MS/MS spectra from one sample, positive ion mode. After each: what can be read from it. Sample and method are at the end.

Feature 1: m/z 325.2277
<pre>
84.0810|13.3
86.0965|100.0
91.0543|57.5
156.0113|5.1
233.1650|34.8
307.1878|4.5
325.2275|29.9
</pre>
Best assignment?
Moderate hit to Denatonium, C(c1ccccc1)[N+](CC)(CC)CC(=O)Nc1c(C)cccc1C; C21H29N2O as [M]+. The formula is firmer than the structure. Observed at 213 s.
Assigned peaks: 84.0810: C5H10N+; 86.0965: C5H12N+; 91.0543: C7H7+; 233.1650: C14H21N2O+ (C7H8 lost); 325.2275: C21H29N2O+ (precursor)

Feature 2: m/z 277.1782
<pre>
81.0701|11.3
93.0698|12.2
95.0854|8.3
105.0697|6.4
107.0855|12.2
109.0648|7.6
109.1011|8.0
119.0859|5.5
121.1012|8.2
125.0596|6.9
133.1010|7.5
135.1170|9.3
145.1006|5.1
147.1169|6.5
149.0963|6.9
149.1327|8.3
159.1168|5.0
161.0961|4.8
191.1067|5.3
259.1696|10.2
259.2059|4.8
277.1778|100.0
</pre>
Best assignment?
Composition C15H26NaO3+; not identified further. Observed at 218 s.
Assigned peaks: 81.0701: C6H9+; 93.0698: C7H9+; 95.0854: C7H11+; 105.0697: C8H9+; 107.0855: C8H11+; 109.0648: C7H9O+; 109.1011: C8H13+; 119.0859: C9H11+; 121.1012: C9H13+; 125.0596: C7H9O2+; 133.1010: C10H13+; 135.1170: C10H15+; 145.1006: C11H13+; 147.1169: C11H15+; 149.0963: C10H13O+; 149.1327: C11H17+; 159.1168: C12H15+; 277.1778: C15H26NaO3+ (precursor)

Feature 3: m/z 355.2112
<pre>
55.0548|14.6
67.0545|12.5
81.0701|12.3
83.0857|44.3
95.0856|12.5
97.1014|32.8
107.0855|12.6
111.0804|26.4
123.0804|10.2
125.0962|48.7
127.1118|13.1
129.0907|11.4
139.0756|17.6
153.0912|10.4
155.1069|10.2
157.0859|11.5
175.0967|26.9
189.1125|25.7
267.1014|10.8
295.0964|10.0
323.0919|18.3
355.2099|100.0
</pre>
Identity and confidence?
Best ion formula, uncertain: C19H31O6+. Observed at 219 s.
Assigned peaks: 55.0548: C4H7+; 67.0545: C5H7+; 81.0701: C6H9+; 83.0857: C6H11+; 95.0856: C7H11+; 97.1014: C7H13+; 107.0855: C8H11+; 111.0804: C7H11O+; 123.0804: C8H11O+; 125.0962: C8H13O+; 127.1118: C8H15O+; 129.0907: C7H13O2+; 139.0756: C8H11O2+; 153.0912: C9H13O2+; 155.1069: C9H15O2+; 157.0859: C8H13O3+; 175.0967: C8H15O4+; 189.1125: C9H17O4+; 355.2099: C19H31O6+ (precursor)

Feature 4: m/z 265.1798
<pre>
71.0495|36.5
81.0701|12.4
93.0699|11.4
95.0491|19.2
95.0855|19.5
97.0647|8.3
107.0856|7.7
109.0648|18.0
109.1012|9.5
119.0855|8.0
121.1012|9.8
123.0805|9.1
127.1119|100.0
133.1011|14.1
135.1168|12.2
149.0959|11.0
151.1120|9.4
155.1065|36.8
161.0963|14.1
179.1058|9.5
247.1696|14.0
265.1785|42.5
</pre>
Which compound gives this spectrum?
Composition C16H25O3+; not identified further. Observed at 222 s.
Assigned peaks: 71.0495: C4H7O+; 81.0701: C6H9+; 93.0699: C7H9+; 95.0491: C6H7O+; 95.0855: C7H11+; 97.0647: C6H9O+; 107.0856: C8H11+; 109.0648: C7H9O+; 109.1012: C8H13+; 119.0855: C9H11+; 121.1012: C9H13+; 123.0805: C8H11O+; 127.1119: C8H15O+; 133.1011: C10H13+; 135.1168: C10H15+; 149.0959: C10H13O+; 151.1120: C10H15O+; 155.1065: C9H15O2+; 161.0963: C11H13O+; 179.1058: C11H15O2+ (C5H10O lost); 247.1696: C16H23O2+ (H2O lost); 265.1785: C16H25O3+ (precursor)

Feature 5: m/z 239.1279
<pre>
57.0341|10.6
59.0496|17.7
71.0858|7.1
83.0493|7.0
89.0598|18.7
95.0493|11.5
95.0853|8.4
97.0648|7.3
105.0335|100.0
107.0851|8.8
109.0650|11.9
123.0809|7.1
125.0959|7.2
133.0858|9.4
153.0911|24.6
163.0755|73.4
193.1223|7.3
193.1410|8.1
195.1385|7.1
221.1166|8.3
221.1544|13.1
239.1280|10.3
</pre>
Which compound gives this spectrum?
Composition C13H19O4+; not identified further. Likely class: Benzene and substituted derivatives. Observed at 223 s.
Assigned peaks: 57.0341: C3H5O+; 59.0496: C3H7O+; 71.0858: C5H11+; 83.0493: C5H7O+; 89.0598: C4H9O2+; 95.0493: C6H7O+; 95.0853: C7H11+; 97.0648: C6H9O+; 105.0335: C7H5O+; 107.0851: C8H11+; 109.0650: C7H9O+; 123.0809: C8H11O+; 125.0959: C8H13O+; 133.0858: C6H13O3+; 153.0911: C9H13O2+ (C4H6O2 lost); 163.0755: C10H11O2+ (C3H8O2 lost); 193.1223: C12H17O2+ (CH2O2 lost); 195.1385: C12H19O2+ (CO2 lost); 221.1166: C13H17O3+ (H2O lost); 239.1280: C13H19O4+ (precursor)

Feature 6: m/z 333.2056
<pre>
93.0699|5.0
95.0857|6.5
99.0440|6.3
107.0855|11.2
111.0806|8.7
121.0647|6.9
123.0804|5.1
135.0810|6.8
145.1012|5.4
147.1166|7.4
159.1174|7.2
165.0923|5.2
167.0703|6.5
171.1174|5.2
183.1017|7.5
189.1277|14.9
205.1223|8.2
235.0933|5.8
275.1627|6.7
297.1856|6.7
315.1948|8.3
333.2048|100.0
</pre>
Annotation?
Composition C20H29O4+; not identified further. Observed at 223 s.
Assigned peaks: 93.0699: C7H9+; 95.0857: C7H11+; 99.0440: C5H7O2+; 107.0855: C8H11+; 111.0806: C7H11O+; 121.0647: C8H9O+; 123.0804: C8H11O+; 135.0810: C9H11O+; 145.1012: C11H13+; 147.1166: C11H15+; 159.1174: C12H15+; 167.0703: C9H11O3+; 171.1174: C13H15+; 183.1017: C10H15O3+; 189.1277: C13H17O+; 205.1223: C13H17O2+; 297.1856: C20H25O2+ (2 H2O lost); 315.1948: C20H27O3+ (H2O lost); 333.2048: C20H29O4+ (precursor)

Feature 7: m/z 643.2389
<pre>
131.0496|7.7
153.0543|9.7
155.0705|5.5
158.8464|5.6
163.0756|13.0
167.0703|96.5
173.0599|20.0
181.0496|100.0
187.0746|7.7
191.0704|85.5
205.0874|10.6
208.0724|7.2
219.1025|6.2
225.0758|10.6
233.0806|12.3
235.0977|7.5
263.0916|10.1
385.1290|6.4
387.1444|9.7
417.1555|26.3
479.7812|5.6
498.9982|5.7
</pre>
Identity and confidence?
C33H39O13+; most likely C33H38O13 as [M+H]+. No structure assigned. Observed at 223 s.
Assigned peaks: 131.0496: C9H7O+; 153.0543: C8H9O3+; 155.0705: C8H11O3+; 163.0756: C10H11O2+; 167.0703: C9H11O3+; 173.0599: C11H9O2+; 181.0496: C9H9O4+; 187.0746: C12H11O2+; 191.0704: C11H11O3+; 219.1025: C13H15O3+; 225.0758: C11H13O5+; 233.0806: C13H13O4+; 263.0916: C14H15O5+; 385.1290: C21H21O7+; 387.1444: C21H23O7+; 417.1555: C22H25O8+

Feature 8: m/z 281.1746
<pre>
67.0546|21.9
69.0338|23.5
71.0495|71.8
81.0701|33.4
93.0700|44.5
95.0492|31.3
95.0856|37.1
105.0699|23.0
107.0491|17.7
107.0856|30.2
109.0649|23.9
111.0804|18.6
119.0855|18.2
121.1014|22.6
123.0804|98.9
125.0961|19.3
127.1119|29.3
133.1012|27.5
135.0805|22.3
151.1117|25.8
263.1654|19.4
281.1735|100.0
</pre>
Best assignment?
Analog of Jasmonic acid (CCC=CCC1C(=O)CCC1CC(=O)O); mass difference +70.0419, +C4H6O. So [M+H]+ of C16H24O4. The link is tentative. Observed at 224 s.
Assigned peaks: 67.0546: C5H7+; 69.0338: C4H5O+; 71.0495: C4H7O+; 81.0701: C6H9+; 93.0700: C7H9+; 95.0492: C6H7O+; 95.0856: C7H11+; 105.0699: C8H9+; 107.0491: C7H7O+; 107.0856: C8H11+; 109.0649: C7H9O+; 111.0804: C7H11O+; 119.0855: C9H11+; 121.1014: C9H13+; 123.0804: C8H11O+; 125.0961: C8H13O+; 127.1119: C8H15O+; 133.1012: C10H13+; 135.0805: C9H11O+; 151.1117: C10H15O+; 281.1735: C16H25O4+ (precursor)

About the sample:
Organism or sample type: Homo sapiens
MS platform: Q Exactive
Study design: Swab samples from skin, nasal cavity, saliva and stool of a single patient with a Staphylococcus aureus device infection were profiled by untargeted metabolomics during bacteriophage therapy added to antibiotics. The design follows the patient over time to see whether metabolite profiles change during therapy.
This injection: method: C18 reverse phase, positive ESI, Q Exactive; time: day 17; treatment: bacteriophage therapy with antibiotics; extract: ethanol-water (1:1); clinical group: Staphylococcus aureus device infection; material: nasal cavity swab
Study: Bacteriophage
